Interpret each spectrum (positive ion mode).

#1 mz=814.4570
ms2 = [(67.0550, 34.2, "C5H7+"), (85.0291, 48.3, "C4H5O2+"), (95.0859, 44.3, "C7H11+"), (107.0859, 100.0, "C8H11+"), (109.1017, 73.4, "C8H13+"), (127.0391, 50.3, "C6H7O3+"), (145.1016, 42.3, "C11H13+"), (159.1170, 36.3, "C12H15+"), (417.3153, 85.4, "C30H41O+"), (419.3319, 73.5, "C30H43O+"), (435.3272, 46.7, "C30H43O2+"), (477.3340, 34.1), (495.3446, 46.8), (743.4026, 51.4, "C41H59O12+ (H9NO3 lost)")]
-> Ion formula C41H68NO15+; adduct and structure open. CE 27.5.

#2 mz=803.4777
ms2 = [(71.0499, 28.7, "C4H7O+"), (73.0293, 20.9, "C3H5O2+"), (85.0290, 22.8, "C4H5O2+"), (95.0862, 20.5, "C7H11+"), (97.0289, 27.9, "C5H5O2+"), (107.0859, 38.8, "C8H11+"), (109.1015, 37.4, "C8H13+"), (123.1170, 24.0, "C9H15+"), (125.0963, 40.2, "C8H13O+"), (143.1067, 100.0, "C8H15O2+"), (185.1330, 26.2, "C14H17+"), (419.3311, 29.5, "C30H43O+"), (437.3411, 71.7, "C30H45O2+"), (455.3519, 47.1, "C30H47O3+")]
-> Ion C41H71O15+, likely [M+H]+ of C41H70O15; structure open. CE 27.5.

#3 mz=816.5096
ms2 = [(81.0706, 29.3, "C6H9+"), (95.0861, 40.0, "C7H11+"), (107.0860, 26.1, "C8H11+"), (109.1016, 100.0, "C8H13+"), (119.0859, 21.6, "C9H11+"), (121.1012, 23.4, "C9H13+"), (123.1170, 20.1, "C9H15+"), (147.1168, 21.3, "C11H15+"), (159.1170, 18.9, "C12H15+"), (161.1321, 21.4, "C12H17+"), (185.1323, 21.5, "C14H17+"), (403.3360, 37.1, "C30H43+"), (421.3466, 81.1, "C30H45O+"), (439.3574, 44.3, "C30H47O2+")]
-> Ion C42H74NO14+, likely [M+NH4]+ of C42H70O14; structure open. CE 27.5.

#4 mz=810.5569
ms2 = [(57.0708, 7.7, "C4H9+"), (71.0864, 33.4, "C5H11+"), (85.1018, 7.5, "C6H13+"), (87.0446, 16.6, "C4H7O2+"), (89.0603, 73.3, "C4H9O2+"), (121.0658, 11.7, "C8H9O+"), (133.0862, 23.3, "C6H13O3+"), (135.0806, 7.3, "C9H11O+"), (147.0806, 5.2, "C10H11O+"), (163.1113, 5.5, "C11H15O+"), (247.2066, 5.1, "C17H27O+"), (291.2334, 8.9, "C19H31O2+"), (793.5362, 32.0), (810.5570, 100.0, "C41H80NO14+ precursor")]
-> Ion C41H80NO14+, likely [M+NH4]+ of C41H76O14; structure open. Likely class: Phenol ethers. CE 27.5.
Ranked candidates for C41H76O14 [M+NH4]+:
CCCCCCCCCc1ccc(OCCOCCOCCOCCOCCOCCOCCOCCOCCOCCOCCOCCOCCO)cc1: 46%
CCCCCCC(C)(C)c1ccc(OCCOCCOCCOCCOCCOCCOCCOCCOCCOCCOCCOCCOCCO)cc1: 7%
CCC(C)CCC(CC)c1ccc(OCCOCCOCCOCCOCCOCCOCCOCCOCCOCCOCCOCCOCCO)cc1: 5%
CCCCCC(C)(CC)c1ccc(OCCOCCOCCOCCOCCOCCOCCOCCOCCOCCOCCOCCOCCO)cc1: 4%
none of these: 38%

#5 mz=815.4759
ms2 = [(85.0292, 17.2, "C4H5O2+"), (95.0862, 23.8, "C7H11+"), (107.0860, 22.2, "C8H11+"), (109.1017, 42.8, "C8H13+"), (119.0859, 14.7, "C9H11+"), (121.1012, 17.0, "C9H13+"), (123.1172, 16.6, "C9H15+"), (127.1119, 33.6, "C8H15O+"), (135.1170, 12.1, "C10H15+"), (147.1167, 12.0, "C11H15+"), (419.3318, 15.1, "C30H43O+"), (437.3417, 65.4, "C30H45O2+"), (455.3522, 100.0, "C30H47O3+"), (473.3615, 19.9)]
-> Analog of Mogroside IIe (CC(CCC(OC1OC(CO)C(O)C(O)C1O)C(C)(C)O)C1CCC2(C)C3CC=C4C(CCC(OC5OC(CO)C(O)C(O)C5O)C4(C)C)C3(C)C(O)CC12C); mass difference +13.9793, +O -H2. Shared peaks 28, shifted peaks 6. So [M+H]+ of C42H70O15. Probably CH2 oxidized to a carbonyl; the site is not known. The formula is firmer than the structure. CE 27.5.

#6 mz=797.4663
ms2 = [(81.0707, 32.4, "C6H9+"), (85.0291, 44.2, "C4H5O2+"), (95.0861, 57.2, "C7H11+"), (107.0859, 40.7, "C8H11+"), (109.1016, 87.1, "C8H13+"), (119.0858, 40.7, "C9H11+"), (121.1016, 34.7, "C9H13+"), (133.1014, 31.5, "C10H13+"), (147.1169, 40.9, "C11H15+"), (159.1171, 34.0, "C12H15+"), (301.0704, 35.1), (419.3306, 75.8, "C30H43O+"), (437.3413, 100.0, "C30H45O2+"), (455.3515, 53.9, "C30H47O3+")]
-> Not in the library, but it fragments like Mogroside IIe (CC(CCC(OC1OC(CO)C(O)C(O)C1O)C(C)(C)O)C1CCC2(C)C3CC=C4C(CCC(OC5OC(CO)C(O)C(O)C5O)C4(C)C)C3(C)C(O)CC12C) offset by -4.0313 = -H4. (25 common, 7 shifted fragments) Likely C42H68O14, observed as [M+H]+. Reads as four fewer hydrogens (two more double bonds or rings). The link is tentative. CE 27.5.

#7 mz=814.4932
ms2 = [(85.0291, 54.4, "C4H5O2+"), (95.0860, 49.7, "C7H11+"), (107.0857, 37.3, "C8H11+"), (109.1016, 100.0, "C8H13+"), (121.1013, 38.1, "C9H13+"), (147.1171, 27.8, "C11H15+"), (159.1167, 31.8, "C12H15+"), (391.3352, 36.6, "C29H43+"), (409.3477, 30.8, "C29H45O+"), (419.3297, 31.1), (437.3409, 90.4, "C30H45O2+"), (455.3518, 64.6, "C30H47O3+"), (599.3954, 60.8), (617.4048, 30.8, "C36H57O8+")]
-> Ion C42H72NO14+, likely [M+NH4]+ of C42H68O14; structure open. Likely class: Steroids and steroid derivatives. CE 27.5.

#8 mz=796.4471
ms2 = [(81.0706, 25.6, "C6H9+"), (95.0862, 25.6, "C7H11+"), (107.0861, 22.4, "C8H11+"), (109.1016, 41.2, "C8H13+"), (119.0860, 17.1, "C9H11+"), (121.1012, 16.9, "C9H13+"), (133.1013, 17.4, "C10H13+"), (173.1330, 17.5, "C13H17+"), (175.1483, 16.5, "C13H19+"), (435.3261, 31.0, "C30H43O2+"), (453.3357, 26.5, "C30H45O3+"), (477.3373, 16.8, "C32H45O3+"), (495.3471, 100.0, "C32H47O4+"), (513.3585, 24.6, "C32H49O5+")]
-> Ion C41H66NO14+, likely [M+NH4]+ of C41H62O14; structure open. CE 27.5.

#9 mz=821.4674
ms2 = [(85.0290, 67.0, "C4H5O2+"), (95.0859, 41.6, "C7H11+"), (97.0289, 26.1, "C5H5O2+"), (107.0859, 26.2, "C8H11+"), (109.1015, 51.3, "C8H13+"), (119.0858, 29.2, "C9H11+"), (159.1168, 24.5, "C12H15+"), (171.1169, 23.9, "C13H15+"), (401.3195, 42.5, "C30H41+"), (419.3305, 71.3, "C30H43O+"), (461.3409, 35.0, "C32H45O2+"), (479.3519, 100.0, "C32H47O3+"), (497.3619, 63.2, "C32H49O4+"), (803.4569, 34.7, "C44H67O13+ (H2O lost)")]
-> Ion formula C44H69O14+; adduct and structure open. CE 27.5.

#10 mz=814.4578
ms2 = [(67.0551, 49.2, "C5H7+"), (85.0291, 78.2, "C4H5O2+"), (95.0862, 68.5, "C7H11+"), (107.0860, 98.8, "C8H11+"), (109.1016, 61.7, "C8H13+"), (121.1014, 54.5, "C9H13+"), (127.0393, 74.7, "C6H7O3+"), (145.1016, 58.7, "C11H13+"), (417.3154, 97.4, "C30H41O+"), (435.3254, 73.5, "C30H43O2+"), (477.3368, 57.8), (495.3461, 90.0, "C32H47O4+"), (725.3891, 48.5, "C41H57O11+ (H11NO4 lost)"), (743.3994, 100.0, "C41H59O12+ (H9NO3 lost)")]
-> Ion C41H68NO15+, likely [M+NH4]+ of C41H64O15; structure open. CE 27.5.

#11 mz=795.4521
ms2 = [(67.0551, 22.2, "C5H7+"), (81.0706, 34.5, "C6H9+"), (85.0290, 60.4, "C4H5O2+"), (93.0704, 22.5, "C7H9+"), (95.0861, 40.3, "C7H11+"), (107.0859, 32.3, "C8H11+"), (109.1016, 87.6, "C8H13+"), (119.0854, 25.9, "C9H11+"), (121.1013, 25.1, "C9H13+"), (417.3156, 28.1, "C30H41O+"), (435.3255, 66.9, "C30H43O2+"), (453.3359, 100.0, "C30H45O3+"), (471.3450, 25.8), (615.3906, 39.7, "C36H55O8+")]
-> Level 3: related to the [M+H-H2O]+ ion of 26-(Hexopyranosyloxy)-1,21-dihydroxy-9,19-cyclolanost-24-en-3-yl hexopyranoside, CC(=CCCC(CO)C1CCC2(C)C3CCC4C(C)(C)C(OC5OC(CO)C(O)C(O)C5O)CC(O)C45CC35CCC12C)COC1OC(CO)C(O)C(O)C1O, with +O -H2 (+13.9793 Da). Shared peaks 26, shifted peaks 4. Ion formula C42H67O14+. Treat the relationship as a lead only. CE 27.5.

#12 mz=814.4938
ms2 = [(81.0706, 20.8, "C6H9+"), (95.0861, 33.6, "C7H11+"), (107.0860, 28.7, "C8H11+"), (109.1017, 63.8, "C8H13+"), (119.0860, 30.1, "C9H11+"), (121.1012, 27.1, "C9H13+"), (145.1015, 25.4, "C11H13+"), (147.1167, 23.6, "C11H15+"), (171.1168, 20.0, "C13H15+"), (173.1331, 24.7, "C13H17+"), (401.3209, 19.5, "C30H41+"), (419.3305, 100.0, "C30H43O+"), (581.3843, 45.6), (599.3944, 46.1)]
-> Ion C42H72NO14+, likely [M+NH4]+ of C42H68O14; structure open. Likely class: Steroids and steroid derivatives. CE 27.5.

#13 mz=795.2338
ms2 = [(57.0709, 9.4, "C4H9+"), (69.0343, 4.5, "C4H5O+"), (81.0343, 7.5, "C5H5O+"), (85.0291, 6.1, "C4H5O2+"), (97.0289, 5.5, "C5H5O2+"), (109.0288, 5.6, "C6H5O2+"), (127.0391, 5.3, "C6H7O3+"), (159.0285, 2.4), (229.1069, 3.1), (247.1173, 2.3), (301.0706, 100.0, "C16H13O6+"), (547.1816, 12.3, "C27H31O12+")]
-> Ion C36H43O20+, likely [M+H]+ of C36H42O20; structure open. Likely class: Flavonoids. CE 27.5.

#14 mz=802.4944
ms2 = [(71.0500, 22.5, "C4H7O+"), (73.0292, 10.2, "C3H5O2+"), (85.0290, 11.7, "C4H5O2+"), (97.0288, 12.3, "C5H5O2+"), (97.1018, 12.2, "C7H13+"), (107.0861, 32.0, "C8H11+"), (109.1018, 12.2, "C8H13+"), (123.1170, 17.4, "C9H15+"), (125.0964, 45.3, "C8H13O+"), (141.1275, 10.8, "C9H17O+"), (143.1068, 100.0, "C8H15O2+"), (215.1794, 10.3, "C16H23+"), (437.3416, 35.6, "C30H45O2+"), (455.3523, 25.3, "C30H47O3+")]
-> Astragaloside IV, CC(C)(O)C1CCC(C)(C2C(O)CC3(C)C4CC(OC5OC(CO)C(O)C(O)C5O)C5C(C)(C)C(OC6OCC(O)C(O)C6O)CCC56CC46CCC23C)O1 or a close isomer (C41H68O14, [M+NH4]+). CE 27.5.
Ranked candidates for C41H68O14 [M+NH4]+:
Astragaloside IV, CC(C)(O)C1CCC(C)(C2C(O)CC3(C)C4CC(OC5OC(CO)C(O)C(O)C5O)C5C(C)(C)C(OC6OCC(O)C(O)C6O)CCC56CC46CCC23C)O1: 29%
CC(C)(O)C1CCC(C)(C2C(O)CC3(C)C4CC(O)C5C(C)(C)C(OC6OC(CO)C(O)C(O)C6OC6OCC(O)C(O)C6O)CCC56CC46CCC23C)O1: 21%
Astragaloside III, CC(C)(O)C1CCC(C)(C2C(O)CC3(C)C4CC(O)C5C(C)(C)C(OC6OCC(O)C(O)C6OC6OC(CO)C(O)C(O)C6O)CCC56CC46CCC23C)O1: 5%
none of these: 45%

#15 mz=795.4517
ms2 = [(85.0291, 21.6, "C4H5O2+"), (95.0861, 32.8, "C7H11+"), (107.0859, 16.9, "C8H11+"), (109.1015, 19.4, "C8H13+"), (121.1012, 13.7, "C9H13+"), (133.1012, 16.5, "C10H13+"), (135.1169, 14.1, "C10H15+"), (141.0184, 56.9, "C6H5O4+"), (149.1327, 19.8, "C11H17+"), (161.1328, 15.9, "C12H17+"), (201.1638, 15.8, "C15H21+"), (421.3468, 40.0), (439.3568, 100.0, "C30H47O2+"), (597.3786, 22.7)]
-> [M+H]+ of C42H66O14. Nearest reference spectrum Olean-12-en-28-oic acid, 3-[(3-O-beta-D-glucopyranosyl-beta-D-glucopyranuronosyl)oxy]-, (3beta)-, CC1(C)CCC2(C(=O)O)CCC3(C)C(=CCC4C5(C)CCC(OC6OC(C(=O)O)C(O)C(OC7OC(CO)C(O)C(O)C7O)C6O)C(C)(C)C5CCC43C)C2C1; the fit is partial, so an isomer is as likely. Could also be Wedelin (CC1(C)CCC2(C(=O)OC3OC(CO)C(O)C(O)C3O)CCC3(C)C(=CCC4C5(C)CCC(OC6OC(C(=O)O)C(O)C(O)C6O)C(C)(C)C5CCC43C)C2C1). Class: Prenol lipids. CE 27.5.

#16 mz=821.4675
ms2 = [(69.0344, 22.1, "C4H5O+"), (81.0706, 24.2, "C6H9+"), (85.0291, 70.8, "C4H5O2+"), (95.0860, 34.4, "C7H11+"), (107.0858, 23.6, "C8H11+"), (109.1015, 44.5, "C8H13+"), (119.0856, 29.6, "C9H11+"), (253.1951, 29.9, "C19H25+"), (401.3192, 33.3), (419.3309, 67.9, "C30H43O+"), (461.3397, 33.5), (479.3522, 100.0, "C32H47O3+"), (497.3635, 47.2, "C32H49O4+"), (803.4633, 23.2)]
-> Ion formula C44H69O14+; adduct and structure open. CE 27.5.

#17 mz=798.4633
ms2 = [(67.0551, 35.8, "C5H7+"), (81.0706, 45.5, "C6H9+"), (85.0291, 49.8, "C4H5O2+"), (95.0860, 59.6, "C7H11+"), (107.0859, 87.0, "C8H11+"), (109.1016, 65.1, "C8H13+"), (119.0859, 35.8, "C9H11+"), (127.0389, 48.3, "C6H7O3+"), (159.1169, 43.3, "C12H15+"), (175.1480, 38.9, "C13H19+"), (201.1640, 60.2, "C15H21+"), (419.3310, 100.0, "C30H43O+"), (479.3523, 51.9, "C32H47O3+"), (727.4072, 38.5, "C41H59O11+ (H9NO3 lost)")]
-> Ion C41H68NO14+, likely [M+NH4]+ of C41H64O14; structure open. CE 27.5.

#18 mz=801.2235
ms2 = [(81.0344, 2.2), (117.0337, 9.8, "C8H5O+"), (145.0285, 54.8, "C9H5O2+"), (149.0599, 3.9), (177.0546, 100.0, "C10H9O3+"), (301.0705, 87.4, "C16H13O6+"), (339.1070, 2.7), (639.1716, 2.9)]
-> Ion formula C38H41O19+; adduct and structure open. Likely class: Flavonoids. CE 27.5.

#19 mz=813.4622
ms2 = [(81.0706, 30.7, "C6H9+"), (85.0291, 44.4, "C4H5O2+"), (95.0861, 30.4, "C7H11+"), (107.0860, 28.0, "C8H11+"), (109.1016, 62.5, "C8H13+"), (119.0859, 20.7, "C9H11+"), (121.1014, 19.8, "C9H13+"), (145.1012, 22.6, "C11H13+"), (159.1169, 21.4, "C12H15+"), (175.1480, 21.1, "C13H19+"), (417.3156, 29.4, "C30H41O+"), (435.3255, 74.0, "C30H43O2+"), (453.3365, 100.0, "C30H45O3+"), (615.3884, 49.3, "C36H55O8+")]
-> Ion C42H69O15+, likely [M+H]+ of C42H68O15; structure open. CE 27.5.

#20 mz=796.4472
ms2 = [(95.0862, 12.8, "C7H11+"), (105.0702, 8.7, "C8H9+"), (107.0859, 11.5, "C8H11+"), (109.1016, 23.0, "C8H13+"), (119.0859, 13.1, "C9H11+"), (131.0858, 8.9, "C10H11+"), (145.1012, 16.0, "C11H13+"), (187.1480, 32.7, "C14H19+"), (215.1431, 20.8, "C15H19O+"), (233.1535, 14.6, "C15H21O2+"), (417.3174, 13.0, "C30H41O+"), (435.3259, 20.7, "C30H43O2+"), (477.3371, 31.2, "C32H45O3+"), (495.3465, 100.0, "C32H47O4+")]
-> Ion C41H66NO14+, likely [M+NH4]+ of C41H62O14; structure open. CE 27.5.

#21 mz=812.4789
ms2 = [(81.0706, 27.5, "C6H9+"), (85.0292, 45.0, "C4H5O2+"), (91.0396, 34.5, "C3H7O3+"), (107.0862, 30.3, "C8H11+"), (109.1016, 45.0, "C8H13+"), (119.0857, 22.9, "C9H11+"), (127.0392, 21.5, "C6H7O3+"), (133.1015, 21.8, "C10H13+"), (145.0496, 24.9, "C6H9O4+"), (145.1015, 22.4, "C11H13+"), (163.0606, 28.3, "C6H11O5+"), (417.3139, 49.3), (435.3260, 100.0, "C30H43O2+"), (453.3376, 53.0, "C30H45O3+")]
-> Ion C42H70NO14+, likely [M+NH4]+ of C42H66O14; structure open. CE 27.5.

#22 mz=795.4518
ms2 = [(71.0500, 16.5, "C4H7O+"), (85.0291, 11.8, "C4H5O2+"), (85.0655, 8.9, "C5H9O+"), (95.0862, 23.1, "C7H11+"), (97.1018, 11.4, "C7H13+"), (107.0860, 25.5, "C8H11+"), (123.1171, 7.3, "C9H15+"), (125.0964, 46.6, "C8H13O+"), (141.0184, 7.5, "C6H5O4+"), (143.1068, 100.0, "C8H15O2+"), (225.1634, 11.1, "C17H21+"), (435.3257, 22.2, "C30H43O2+"), (439.3580, 11.0, "C30H47O2+"), (453.3362, 21.9, "C30H45O3+")]
-> Ion formula C42H67O14+; adduct and structure open. CE 27.5.

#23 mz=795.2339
ms2 = [(57.0708, 6.0, "C4H9+"), (69.0343, 5.4, "C4H5O+"), (81.0343, 8.1, "C5H5O+"), (85.0291, 7.6, "C4H5O2+"), (85.0655, 4.2, "C5H9O+"), (87.0083, 2.2), (97.0289, 5.0, "C5H5O2+"), (109.0288, 6.6, "C6H5O2+"), (127.0392, 6.2, "C6H7O3+"), (159.0287, 2.0), (229.1074, 3.0), (301.0706, 100.0, "C16H13O6+"), (547.1810, 14.6, "C27H31O12+")]
-> Ion C36H43O20+, likely [M+H]+ of C36H42O20; structure open. Likely class: Flavonoids. CE 27.5.

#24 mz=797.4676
ms2 = [(67.0552, 31.1, "C5H7+"), (81.0706, 31.8, "C6H9+"), (85.0291, 56.3, "C4H5O2+"), (95.0862, 34.6, "C7H11+"), (107.0861, 36.4, "C8H11+"), (109.1016, 100.0, "C8H13+"), (119.0859, 28.4, "C9H11+"), (121.1015, 31.6, "C9H13+"), (175.1483, 31.5, "C13H19+"), (419.3303, 45.3, "C30H43O+"), (437.3415, 84.3, "C30H45O2+"), (455.3528, 34.2, "C30H47O3+"), (599.3959, 30.3), (617.4058, 39.9)]
-> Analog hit: Mogroside IIe | CC(CCC(OC1OC(CO)C(O)C(O)C1O)C(C)(C)O)C1CCC2(C)C3CC=C4C(CCC(OC5OC(CO)C(O)C(O)C5O)C4(C)C)C3(C)C(O)CC12C | [M+H]+ | delta -4.0313 | -H4. 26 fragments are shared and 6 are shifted. Formula C42H68O14, [M+H]+. Most simply four fewer hydrogens (two more double bonds or rings), position undetermined. The formula is firmer than the structure. CE 27.5.

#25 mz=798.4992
ms2 = [(67.0551, 20.9, "C5H7+"), (81.0706, 22.3, "C6H9+"), (85.0290, 25.3, "C4H5O2+"), (95.0860, 32.9, "C7H11+"), (107.0860, 27.0, "C8H11+"), (109.1015, 100.0, "C8H13+"), (121.1014, 29.8, "C9H13+"), (133.1011, 16.4, "C10H13+"), (161.1327, 18.7, "C12H17+"), (403.3362, 30.2, "C30H43+"), (421.3460, 89.0, "C30H45O+"), (439.3569, 52.7, "C30H47O2+"), (583.4001, 22.3), (601.4098, 90.8, "C36H57O7+")]
-> Ion C42H72NO13+, likely [M+NH4]+ of C42H68O13; structure open. CE 27.5.

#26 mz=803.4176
ms2 = [(243.0486, 4.5, "C8H12NaO7+"), (287.0386, 3.4, "C9H12NaO9+"), (289.0531, 4.2, "C9H14NaO9+"), (453.2115, 3.2), (459.3221, 2.8), (621.3743, 4.3), (663.3878, 14.5, "C38H56NaO8+"), (681.3994, 11.1), (699.4095, 1.7), (707.3779, 1.5), (741.4257, 1.6), (759.4286, 4.1, "C40H64NaO12+ (CO2 lost)"), (785.4081, 8.3, "C41H62NaO13+ (H2O lost)"), (803.4184, 100.0, "C41H64NaO14+ precursor")]
-> Ion C41H64NaO14+, likely [M+Na]+ of C41H64O14; structure open. CE 27.5.

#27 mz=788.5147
ms2 = [(69.0343, 34.8, "C4H5O+"), (73.0292, 55.8, "C3H5O2+"), (85.0291, 56.5, "C4H5O2+"), (95.0860, 41.9, "C7H11+"), (97.0289, 73.7, "C5H5O2+"), (107.0859, 31.5, "C8H11+"), (109.1015, 46.6, "C8H13+"), (115.0393, 35.4, "C5H7O3+"), (119.0856, 32.7, "C9H11+"), (121.1014, 35.5, "C9H13+"), (201.1639, 33.0, "C15H21+"), (423.3620, 87.0, "C30H47O+"), (441.3723, 100.0, "C30H49O2+"), (459.3826, 54.4, "C30H51O3+")]
-> Ion C41H74NO13+, likely [M+NH4]+ of C41H70O13; structure open. CE 27.5.

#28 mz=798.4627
ms2 = [(81.0705, 29.1, "C6H9+"), (95.0861, 43.4, "C7H11+"), (107.0860, 33.3, "C8H11+"), (109.1016, 91.9, "C8H13+"), (119.0858, 35.3, "C9H11+"), (121.1014, 34.0, "C9H13+"), (145.1012, 31.0, "C11H13+"), (159.1169, 27.0, "C12H15+"), (401.3202, 32.4, "C30H41+"), (419.3308, 73.0, "C30H43O+"), (479.3521, 100.0, "C32H47O3+"), (497.3632, 43.8, "C32H49O4+"), (727.4037, 26.5, "C41H59O11+ (H9NO3 lost)"), (745.4131, 31.5)]
-> Ion C41H68NO14+, likely [M+NH4]+ of C41H64O14; structure open. CE 27.5.

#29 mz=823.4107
ms2 = [(85.0291, 20.3, "C4H5O2+"), (95.0860, 20.2, "C7H11+"), (133.1015, 15.5, "C10H13+"), (141.0183, 44.6, "C6H5O4+"), (159.1167, 15.1, "C12H15+"), (173.1328, 17.2, "C13H17+"), (215.1068, 21.3, "C14H15O2+"), (233.1173, 27.1, "C14H17O3+"), (243.1379, 29.1, "C16H19O2+"), (261.1487, 23.4, "C16H21O3+"), (437.3060, 19.4, "C29H41O3+"), (449.3050, 66.2, "C30H41O3+"), (467.3157, 100.0, "C30H43O4+"), (625.3357, 16.7)]
-> Ion formula C42H63O16+; adduct and structure open. CE 27.5.
Ranked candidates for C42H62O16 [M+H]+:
CC1(C(=O)O)CC(=O)C2(C)CCC3(C)C(=C2C1)C=CC1C2(C)CCC(OC4OC(C(=O)O)C(O)C(O)C4OC4OC(CO)C(O)C(O)C4O)C(C)(CO)C2CCC13C (in silico): 11%
none of these: 89%

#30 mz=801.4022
ms2 = [(243.0480, 2.8, "C8H12NaO7+"), (245.0633, 0.9, "C8H14NaO7+"), (289.0536, 2.5, "C9H14NaO9+"), (475.3201, 1.6), (535.3399, 2.9, "C32H48NaO5+"), (553.3512, 3.5, "C32H50NaO6+"), (637.3718, 5.4, "C36H54NaO8+"), (679.3815, 8.8, "C38H56NaO9+"), (697.3928, 7.1, "C38H58NaO10+"), (715.4025, 6.9, "C38H60NaO11+ (C3H2O3 lost)"), (739.4042, 5.7, "C40H60NaO11+ (CH2O3 lost)"), (757.4124, 17.1, "C40H62NaO12+ (CO2 lost)"), (783.3916, 2.1, "C41H60NaO13+ (H2O lost)"), (801.4029, 100.0, "C41H62NaO14+ precursor")]
-> Ion C41H62NaO14+, likely [M+Na]+ of C41H62O14; structure open. CE 27.5.

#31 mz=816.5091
ms2 = [(81.0705, 27.9, "C6H9+"), (85.0291, 74.8, "C4H5O2+"), (91.0395, 45.5, "C3H7O3+"), (95.0859, 38.0, "C7H11+"), (97.0287, 33.4, "C5H5O2+"), (107.0858, 32.2, "C8H11+"), (109.1015, 77.4, "C8H13+"), (127.0391, 29.4, "C6H7O3+"), (145.0496, 30.7, "C6H9O4+"), (147.1168, 28.9, "C11H15+"), (161.1323, 27.7, "C12H17+"), (163.0600, 33.9, "C6H11O5+"), (421.3462, 100.0, "C30H45O+"), (439.3568, 78.4, "C30H47O2+")]
-> Ion C42H74NO14+, likely [M+NH4]+ of C42H70O14; structure open. Likely class: Steroids and steroid derivatives. CE 27.5.

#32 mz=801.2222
ms2 = [(81.0343, 2.2), (97.0288, 5.0, "C5H5O2+"), (117.0338, 6.3, "C8H5O+"), (145.0285, 43.8, "C9H5O2+"), (149.0596, 2.0), (177.0547, 100.0, "C10H9O3+"), (301.0704, 31.6, "C16H13O6+"), (321.0963, 2.7), (339.1068, 6.5, "C16H19O8+")]
-> Ion formula C38H41O19+; adduct and structure open. CE 27.5.

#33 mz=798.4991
ms2 = [(67.0551, 8.8, "C5H7+"), (81.0706, 11.2, "C6H9+"), (85.0291, 15.7, "C4H5O2+"), (95.0861, 13.7, "C7H11+"), (107.0861, 8.1, "C8H11+"), (109.1015, 38.3, "C8H13+"), (119.0857, 7.8, "C9H11+"), (123.1171, 10.4, "C9H15+"), (145.1012, 8.0, "C11H13+"), (151.1119, 8.4, "C10H15O+"), (159.1170, 8.1, "C12H15+"), (255.2105, 16.7, "C19H27+"), (421.3463, 10.8, "C30H45O+"), (601.4098, 100.0, "C36H57O7+")]
-> Ion C42H72NO13+, likely [M+NH4]+ of C42H68O13; structure open. CE 27.5.

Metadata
Study organism: Astragalus membranaceus
Instrument: Q Exactive
Project: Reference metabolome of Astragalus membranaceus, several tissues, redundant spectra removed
